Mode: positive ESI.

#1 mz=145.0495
99.0441 (100%) [C5H7O2+ loss of CH2O2]
100.1121 (75%)
71.0495 (26%) [C4H7O+ loss of C2H2O3]
127.0390 (26%) [C6H7O3+ loss of H2O]
145.0496 (19%) [precursor]
81.0337 (11%) [C5H5O+ loss of CH2O2 + H2O]
85.0285 (11%) [C4H5O2+ loss of C2H4O2]
98.0601 (10%)
84.9598 (9%)
101.1155 (7%)
84.0446 (7%)
72.0811 (7%)
57.0340 (6%) [C3H5O+ loss of C3H4O3]
126.0549 (5%)
100.0474 (5%)
100.0757 (4%)
69.0339 (4%) [C4H5O+ loss of C2H4O3]
53.0391 (4%) [C4H5+ loss of C2H4O4]
122.0193 (4%)
55.0548 (4%)
96.0444 (3%)
83.0493 (3%)
Best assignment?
Composition C6H9O4+; not identified further. (p = 1.00). RT 3 s.

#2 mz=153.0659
108.0444 (100%) [C6H6NO+ loss of CH3NO]
126.0550 (66%) [C6H8NO2+ loss of HCN]
125.0710 (38%) [C6H9N2O+ loss of CO]
136.0758 (17%)
80.0497 (16%) [C5H6N+ loss of C2H3NO2]
107.0604 (15%) [C6H7N2+ loss of CH2O2]
153.0659 (12%) [precursor]
108.0808 (9%)
81.0337 (9%) [C5H5O+ loss of C2H4N2O]
58.0656 (8%)
59.0735 (7%)
68.0498 (7%) [C4H6N+ loss of C3H3NO2]
130.0168 (7%)
135.0917 (7%)
109.0284 (6%) [C6H5O2+ loss of CH4N2]
98.0601 (5%) [C5H8NO+ loss of C2HNO]
96.0809 (5%)
109.0478 (4%)
83.0493 (4%)
135.0553 (3%)
102.0219 (3%)
136.0394 (3%)
Identity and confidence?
C7H9N2O2+; most likely C7H8N2O2 as [M+H]+. No structure assigned. (p = 0.85). RT 5 s.

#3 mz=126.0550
126.0550 (100%) [precursor]
108.0444 (75%) [C6H6NO+ loss of H2O]
84.9598 (21%)
109.0285 (15%) [C6H5O2+ loss of NH3]
80.0497 (10%) [C5H6N+ loss of CH2O2]
81.0337 (9%) [C5H5O+ loss of CH3NO]
109.0478 (6%)
107.0604 (3%)
102.9703 (2%)
98.0601 (2%)
Identity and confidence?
Composition C6H8NO2+; not identified further. Likely class: Phenols. (p = 1.00). RT 9 s.

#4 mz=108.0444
108.0444 (100%) [precursor]
80.0497 (63%) [C5H6N+ loss of CO]
81.0337 (50%) [C5H5O+ loss of HCN]
53.0391 (23%) [C4H5+ loss of C2HNO]
82.0653 (10%)
96.0444 (8%)
55.0184 (5%) [C3H3O+ loss of C3H3N]
68.0135 (5%) [C3H2NO+ loss of C3H4]
67.0546 (3%)
68.0498 (3%)
87.0041 (2%)
105.0034 (2%)
100.0243 (2%)
81.0701 (1%)
Identity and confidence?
Composition C6H6NO+; not identified further. (p = 0.99). RT 21 s.

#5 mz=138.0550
138.0550 (100%) [precursor]
82.0653 (65%) [C5H8N+ loss of C2O2]
110.0601 (59%) [C6H8NO+ loss of CO]
83.0493 (48%) [C5H7O+ loss of C2HNO]
111.9684 (43%)
121.0760 (42%)
95.0492 (36%) [C6H7O+ loss of HNCO]
122.0601 (32%)
67.0546 (31%) [C5H7+ loss of C2HNO2]
94.0651 (31%) [C6H8N+ loss of CO2]
121.0397 (25%)
109.0761 (23%)
96.0444 (16%) [C5H6NO+ loss of C2H2O]
81.0337 (16%) [C5H5O+ loss of C2H3NO]
65.0390 (15%) [C5H5+ loss of C2H3NO2]
120.0444 (13%) [C7H6NO+ loss of H2O]
108.0445 (12%) [C6H6NO+ loss of CH2O]
70.9422 (12%)
129.9789 (11%)
95.0605 (10%)
93.0698 (10%)
92.0494 (10%) [C6H6N+ loss of CH2O2]
What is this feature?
Composition C7H8NO2+; not identified further. (p = 0.99). RT 22 s.

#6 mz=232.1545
85.0285 (100%) [C4H5O2+]
232.1545 (39%) [precursor]
173.0810 (15%) [C8H13O4+ loss of C3H9N]
60.0812 (11%) [C3H10N+]
215.0818 (6%)
86.0319 (5%)
81.0337 (5%)
187.0867 (3%)
144.1019 (3%) [C7H14NO2+ loss of C4H8O2]
138.0549 (2%)
217.1069 (2%)
Best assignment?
[M+H]+ of CAR 4:0, C11H21NO4; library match, given at the level the spectrum supports. The spectrum gives chain length, not branching or attachment site. Compound class: acylcarnitine. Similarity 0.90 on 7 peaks. RT 27 s.

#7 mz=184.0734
184.0734 (100%) [precursor]
86.0966 (53%) [C5H12N+ loss of H3PO4]
124.9999 (32%) [C2H6O4P+ loss of C3H9N]
113.9637 (21%)
60.0813 (11%) [C3H10N+]
149.0711 (7%)
167.0816 (6%)
131.9743 (5%)
141.9587 (5%)
117.9798 (3%)
87.0999 (3%)
84.9598 (3%)
72.9374 (3%)
159.9693 (2%)
114.9563 (2%)
121.0760 (2%)
126.0551 (2%)
137.0710 (2%)
114.9642 (2%)
107.0604 (1%)
115.9640 (1%)
121.1013 (1%)
What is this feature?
Composition C5H15NO4P+; not identified further. (p = 1.00). RT 28 s.

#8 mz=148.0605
84.0446 (100%) [C4H6NO+ loss of CH2O2 + H2O]
102.0551 (29%) [C4H8NO2+ loss of CH2O2]
130.0500 (28%) [C5H8NO3+ loss of H2O]
148.0604 (7%) [precursor]
85.0479 (5%)
108.0443 (4%)
126.0550 (4%)
85.0285 (3%) [C4H5O2+ loss of CH5NO2]
121.0762 (3%)
103.0543 (3%)
131.0534 (2%)
56.0501 (2%) [C3H6N+ loss of C2H4O4]
Best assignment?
[M+H]+ of glutamic acid (C5H9NO4); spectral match. NC(CCC(=O)O)C(=O)O. Compound class: Organic acids and derivatives / Carboxylic acids and derivatives. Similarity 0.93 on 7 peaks. RT 28 s.

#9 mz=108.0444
108.0444 (100%) [precursor]
80.0497 (70%) [C5H6N+ loss of CO]
81.0337 (33%) [C5H5O+ loss of HCN]
53.0391 (23%) [C4H5+ loss of C2HNO]
82.0654 (9%)
96.0444 (7%)
68.0135 (6%) [C3H2NO+ loss of C3H4]
55.0184 (4%) [C3H3O+ loss of C3H3N]
87.0042 (4%)
67.0546 (4%)
68.0499 (4%)
105.0034 (2%)
81.0701 (2%)
100.0243 (2%)
86.0066 (2%)
Best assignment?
Composition C6H6NO+; not identified further. (p = 0.99). RT 31 s.

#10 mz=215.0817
81.0337 (100%) [C5H5O+]
80.0497 (54%) [C5H6N+]
215.0816 (53%) [precursor]
188.0708 (19%) [C11H10NO2+ loss of HCN]
173.0809 (11%)
175.0867 (11%)
142.0866 (10%)
155.0704 (8%)
187.0866 (8%) [C11H11N2O+ loss of CO]
199.0960 (7%)
186.0788 (7%)
94.0651 (7%) [C6H8N+]
95.0856 (6%)
125.0599 (6%)
189.1021 (6%)
72.0811 (6%)
108.0446 (5%) [C6H6NO+]
69.0703 (5%)
84.9599 (5%)
197.0714 (4%) [C12H9N2O+ loss of H2O]
199.0872 (4%)
160.0756 (4%)
Which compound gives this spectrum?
Composition C12H11N2O2+; not identified further. (p = 0.98). RT 32 s.

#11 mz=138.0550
138.0550 (100%) [precursor]
82.0653 (74%) [C5H8N+ loss of C2O2]
110.0601 (65%) [C6H8NO+ loss of CO]
111.9684 (61%)
83.0493 (59%) [C5H7O+ loss of C2HNO]
121.0761 (48%)
67.0546 (38%) [C5H7+ loss of C2HNO2]
95.0492 (35%) [C6H7O+ loss of HNCO]
94.0651 (32%) [C6H8N+ loss of CO2]
109.0761 (24%)
70.9422 (24%)
122.0600 (21%)
74.0967 (16%)
96.0444 (15%) [C5H6NO+ loss of C2H2O]
120.0445 (15%) [C7H6NO+ loss of H2O]
112.0393 (15%) [C5H6NO2+ loss of C2H2]
65.0390 (14%) [C5H5+ loss of C2H3NO2]
129.9790 (14%)
81.0337 (12%) [C5H5O+ loss of C2H3NO]
121.0396 (11%)
93.0699 (11%)
111.0553 (11%)
Identity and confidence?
Composition C7H8NO2+; not identified further. (p = 0.99). RT 33 s.

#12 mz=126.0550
126.0550 (100%) [precursor]
108.0444 (70%) [C6H6NO+ loss of H2O]
84.9598 (20%)
109.0284 (12%) [C6H5O2+ loss of NH3]
80.0497 (9%) [C5H6N+ loss of CH2O2]
81.0337 (9%) [C5H5O+ loss of CH3NO]
109.0478 (5%)
107.0604 (3%)
102.9703 (2%)
98.0601 (2%)
Best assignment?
Composition C6H8NO2+; not identified further. Likely class: Phenols. (p = 1.00). RT 34 s.

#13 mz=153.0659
108.0444 (100%) [C6H6NO+ loss of CH3NO]
126.0550 (66%) [C6H8NO2+ loss of HCN]
125.0710 (35%) [C6H9N2O+ loss of CO]
80.0497 (19%) [C5H6N+ loss of C2H3NO2]
107.0604 (14%) [C6H7N2+ loss of CH2O2]
136.0758 (13%)
153.0660 (13%) [precursor]
81.0337 (9%) [C5H5O+ loss of C2H4N2O]
59.0734 (9%)
58.0656 (9%)
108.0808 (7%)
130.0169 (6%)
68.0499 (5%) [C4H6N+ loss of C3H3NO2]
135.0553 (5%) [C7H7N2O+ loss of H2O]
109.0285 (5%) [C6H5O2+ loss of CH4N2]
98.0601 (5%) [C5H8NO+ loss of C2HNO]
109.0478 (5%)
135.0918 (4%)
96.0808 (4%)
59.0496 (4%)
83.0494 (3%)
110.0600 (3%)
What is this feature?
C7H9N2O2+; most likely C7H8N2O2 as [M+H]+. No structure assigned. (p = 0.85). RT 34 s.

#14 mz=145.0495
99.0441 (100%) [C5H7O2+ loss of CH2O2]
85.0285 (45%) [C4H5O2+ loss of C2H4O2]
127.0390 (32%) [C6H7O3+ loss of H2O]
145.0496 (28%) [precursor]
84.9598 (27%)
71.0495 (25%) [C4H7O+ loss of C2H2O3]
98.0601 (24%)
100.1121 (23%)
81.0337 (22%) [C5H5O+ loss of CH2O2 + H2O]
69.0339 (14%) [C4H5O+ loss of C2H4O3]
97.0285 (13%) [C5H5O2+ loss of CH4O2]
84.0445 (12%)
57.0340 (12%) [C3H5O+ loss of C3H4O3]
126.0550 (10%)
109.0285 (10%) [C6H5O2+ loss of 2 H2O]
100.0756 (8%)
100.0474 (7%)
55.0548 (7%) [C4H7+ loss of C2H2O4]
83.0493 (6%) [C5H7O+ loss of CH2O3]
81.0701 (6%)
102.9703 (6%)
121.9661 (5%)
Identity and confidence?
Composition C6H9O4+; not identified further. (p = 1.00). RT 36 s.

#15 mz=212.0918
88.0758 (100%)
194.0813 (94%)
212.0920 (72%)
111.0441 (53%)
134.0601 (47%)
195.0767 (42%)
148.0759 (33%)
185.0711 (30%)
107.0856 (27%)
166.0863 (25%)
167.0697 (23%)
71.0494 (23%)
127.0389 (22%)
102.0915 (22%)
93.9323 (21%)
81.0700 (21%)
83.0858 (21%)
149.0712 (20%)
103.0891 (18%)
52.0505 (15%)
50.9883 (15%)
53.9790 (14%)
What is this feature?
No annotation. RT 39 s.

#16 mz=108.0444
108.0444 (100%) [precursor]
80.0497 (67%) [C5H6N+ loss of CO]
81.0337 (31%) [C5H5O+ loss of HCN]
53.0391 (19%) [C4H5+ loss of C2HNO]
82.0653 (8%)
96.0444 (7%)
68.0134 (5%) [C3H2NO+ loss of C3H4]
55.0184 (4%) [C3H3O+ loss of C3H3N]
105.0034 (3%)
67.0546 (3%)
100.0244 (2%)
87.0041 (2%)
68.0498 (2%)
81.0700 (2%)
Annotation?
Composition C6H6NO+; not identified further. (p = 0.99). RT 41 s.

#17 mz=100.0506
73.0399 (100%) [C2H5N2O+ loss of HCN]
100.0506 (49%) [precursor]
83.0493 (14%)
55.0548 (13%)
57.0452 (13%) [C2H5N2+ loss of HNCO]
83.0241 (10%) [C3H3N2O+ loss of NH3]
82.0653 (7%)
56.9653 (4%)
69.0339 (4%)
72.0811 (4%)
56.0136 (4%)
72.0447 (4%)
60.0449 (3%)
56.0500 (3%)
71.0494 (3%)
72.0559 (3%)
74.0433 (2%)
57.0340 (2%)
Best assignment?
C3H6N3O+; most likely C3H5N3O as [M+H]+. No structure assigned. (p = 0.98). RT 42 s.
Possible structures for C3H5N3O [M+H]+ (probability): cyanomethylurea, N#CCNC(N)=O: 13% | 5-amino-1H-imidazol-4-ol, Nc1[nH]cnc1O: 7% | N=C1OC(=N)C1N (in silico): 6% | 4-amino-1,3-dihydroimidazol-2-one, Nc1c[nH]c(=O)[nH]1: 5% | 2,5-dihydro-1H-1,3,5-triazin-6-one, O=C1NC=NCN1: 5% | something else: 64%

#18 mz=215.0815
81.0337 (100%) [C5H5O+]
215.0817 (70%) [precursor]
80.0497 (65%) [C5H6N+]
188.0702 (17%) [C11H10NO2+ loss of HCN]
142.0862 (14%)
155.0705 (14%)
175.0866 (13%)
125.0596 (12%)
111.0440 (12%) [C6H7O2+]
173.0810 (11%)
189.1022 (9%)
95.0856 (8%)
143.0703 (8%)
199.0867 (8%)
69.0702 (7%)
81.0701 (7%)
187.0869 (7%) [C11H11N2O+ loss of CO]
199.0962 (7%)
97.0648 (6%)
186.0791 (6%)
137.0708 (6%)
57.0340 (6%) [C3H5O+]
Annotation?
Composition C12H11N2O2+; not identified further. (p = 0.98). RT 43 s.

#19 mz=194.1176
194.1176 (100%) [precursor]
135.0440 (55%) [C8H7O2+ loss of C3H9N]
70.0655 (39%) [C4H8N+]
98.0600 (24%) [C5H8NO+ loss of C6H8O]
176.0707 (14%)
58.0656 (14%) [C3H8N+]
120.0446 (11%) [C7H6NO+ loss of C4H10O]
81.0336 (10%) [C5H5O+]
131.9512 (10%)
166.0866 (10%) [C9H12NO2+ loss of C2H4]
150.0915 (10%) [C9H12NO+ loss of C2H4O]
148.0757 (10%) [C9H10NO+ loss of C2H6O]
89.0598 (10%)
136.0758 (9%) [C8H10NO+ loss of C3H6O]
149.0708 (8%)
134.0601 (8%) [C8H8NO+ loss of C3H8O]
149.0599 (7%) [C9H9O2+ loss of C2H7N]
110.0601 (7%) [C6H8NO+ loss of C5H8O]
108.0444 (7%) [C6H6NO+ loss of C5H10O]
176.1071 (7%) [C11H14NO+ loss of H2O]
148.0394 (7%)
170.9734 (7%)
Best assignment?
C11H16NO2+; most likely C11H15NO2 as [M+H]+. No structure assigned. (p = 0.85). RT 44 s.
Possible structures for C11H15NO2 [M+H]+ (probability): 3,4-Methylenedioxy-N-methylamphetamine (MDMA), CNC(C)Cc1ccc2c(c1)OCO2: 16% | 1,3-Benzodioxolylbutanamine, CCC(N)Cc1ccc2c(c1)OCO2: 5% | something else: 79%

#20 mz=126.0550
126.0550 (100%) [precursor]
108.0444 (71%) [C6H6NO+ loss of H2O]
84.9598 (20%)
109.0285 (15%) [C6H5O2+ loss of NH3]
80.0497 (10%) [C5H6N+ loss of CH2O2]
81.0337 (9%) [C5H5O+ loss of CH3NO]
109.0478 (5%)
107.0604 (3%)
102.9703 (2%)
98.0601 (2%)
Best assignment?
Composition C6H8NO2+; not identified further. Likely class: Phenols. (p = 1.00). RT 44 s.

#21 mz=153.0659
108.0444 (100%) [C6H6NO+ loss of CH3NO]
126.0550 (71%) [C6H8NO2+ loss of HCN]
125.0710 (33%) [C6H9N2O+ loss of CO]
80.0497 (18%) [C5H6N+ loss of C2H3NO2]
136.0758 (16%)
107.0604 (15%) [C6H7N2+ loss of CH2O2]
81.0337 (11%) [C5H5O+ loss of C2H4N2O]
153.0660 (10%) [precursor]
108.0808 (10%)
59.0735 (9%)
58.0656 (8%)
68.0499 (8%) [C4H6N+ loss of C3H3NO2]
109.0285 (7%) [C6H5O2+ loss of CH4N2]
130.0168 (6%)
135.0916 (5%)
98.0603 (5%) [C5H8NO+ loss of C2HNO]
96.0809 (5%)
135.0552 (5%) [C7H7N2O+ loss of H2O]
102.0219 (4%)
109.0479 (4%)
83.0494 (4%)
110.0601 (3%)
Annotation?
C7H9N2O2+; most likely C7H8N2O2 as [M+H]+. No structure assigned. (p = 0.85). RT 45 s.

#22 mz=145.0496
99.0441 (100%) [C5H7O2+ loss of CH2O2]
85.0285 (34%) [C4H5O2+ loss of C2H4O2]
127.0390 (34%) [C6H7O3+ loss of H2O]
98.0601 (26%)
71.0494 (26%) [C4H7O+ loss of C2H2O3]
100.1121 (25%)
84.9598 (24%)
145.0496 (20%) [precursor]
81.0337 (16%) [C5H5O+ loss of CH2O2 + H2O]
69.0338 (11%) [C4H5O+ loss of C2H4O3]
84.0445 (11%)
97.0284 (11%) [C5H5O2+ loss of CH4O2]
126.0549 (10%)
57.0340 (9%) [C3H5O+ loss of C3H4O3]
100.0757 (8%)
109.0284 (7%) [C6H5O2+ loss of 2 H2O]
83.0492 (7%) [C5H7O+ loss of CH2O3]
70.0654 (6%)
100.0475 (6%)
53.0391 (6%) [C4H5+ loss of C2H4O4]
55.0547 (5%) [C4H7+ loss of C2H2O4]
96.0443 (5%)
Best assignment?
Composition C6H9O4+; not identified further. (p = 1.00). RT 48 s.

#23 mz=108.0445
108.0445 (100%) [precursor]
80.0497 (68%) [C5H6N+ loss of CO]
81.0337 (30%) [C5H5O+ loss of HCN]
53.0392 (20%) [C4H5+ loss of C2HNO]
82.0654 (10%)
96.0445 (7%)
68.0135 (5%) [C3H2NO+ loss of C3H4]
55.0184 (5%) [C3H3O+ loss of C3H3N]
68.0499 (3%)
105.0034 (3%)
67.0547 (3%)
87.0042 (2%)
100.0244 (2%)
81.0701 (2%)
Annotation?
Composition C6H6NO+; not identified further. (p = 0.99). RT 52 s.

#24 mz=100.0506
73.0400 (100%) [C2H5N2O+ loss of HCN]
100.0506 (53%) [precursor]
55.0548 (18%)
57.0453 (18%) [C2H5N2+ loss of HNCO]
83.0493 (12%)
83.0242 (9%) [C3H3N2O+ loss of NH3]
82.0653 (5%)
56.0136 (4%) [C2H2NO+ loss of CH4N2]
56.9653 (4%)
60.0449 (4%) [C2H6NO+ loss of CN2]
72.0559 (4%)
72.0812 (4%)
88.0044 (3%)
69.0339 (3%)
72.0447 (3%)
71.0495 (3%)
55.0184 (3%)
79.0181 (2%)
56.0500 (2%)
58.0656 (2%)
59.0496 (2%)
59.0609 (2%)
What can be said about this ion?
C3H6N3O+; most likely C3H5N3O as [M+H]+. No structure assigned. (p = 0.98). RT 53 s.
Possible structures for C3H5N3O [M+H]+ (probability): cyanomethylurea, N#CCNC(N)=O: 13% | 5-amino-1H-imidazol-4-ol, Nc1[nH]cnc1O: 7% | N=C1OC(=N)C1N (in silico): 6% | 4-amino-1,3-dihydroimidazol-2-one, Nc1c[nH]c(=O)[nH]1: 5% | 2,5-dihydro-1H-1,3,5-triazin-6-one, O=C1NC=NCN1: 5% | something else: 64%

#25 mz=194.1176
194.1177 (100%) [precursor]
135.0440 (44%) [C8H7O2+ loss of C3H9N]
58.0656 (16%) [C3H8N+]
148.0756 (13%) [C9H10NO+ loss of C2H6O]
89.0597 (12%)
150.0914 (11%) [C9H12NO+ loss of C2H4O]
176.0708 (11%)
98.0601 (10%) [C5H8NO+ loss of C6H8O]
80.0497 (10%) [C5H6N+]
149.0601 (8%) [C9H9O2+ loss of C2H7N]
177.1024 (8%)
81.0336 (8%) [C5H5O+]
108.0445 (7%) [C6H6NO+ loss of C5H10O]
172.9776 (6%)
136.0757 (6%) [C8H10NO+ loss of C3H6O]
170.9732 (6%)
120.0808 (5%) [C8H10N+ loss of C3H6O2]
73.0288 (5%) [C3H5O2+]
133.0857 (5%)
91.8910 (5%)
149.0714 (5%)
166.0863 (5%) [C9H12NO2+ loss of C2H4]
What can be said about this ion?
Composition C11H16NO2+; not identified further. (p = 0.99). RT 56 s.
Possible structures (probability): (3-carboxyphenyl)methyl-trimethylazanium, C[N+](C)(C)Cc1cccc(C(=O)O)c1 as [M]+: 21% | (4-carboxyphenyl)methyl-trimethylazanium, C[N+](C)(C)Cc1ccc(C(=O)O)cc1 as [M]+: 15% | 1,3-Benzodioxolylbutanamine, CCC(N)Cc1ccc2c(c1)OCO2 as [M+H]+: 8% | C[N+](C)(C)Cc1ccc2c(c1)OCO2 as [M]+ (in silico): 3% | something else: 53%

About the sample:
Organism: Homo sapiens
Mass spectrometer: Q Exactive
Study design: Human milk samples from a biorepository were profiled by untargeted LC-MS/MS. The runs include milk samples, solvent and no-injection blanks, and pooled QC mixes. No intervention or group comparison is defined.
Material: human milk
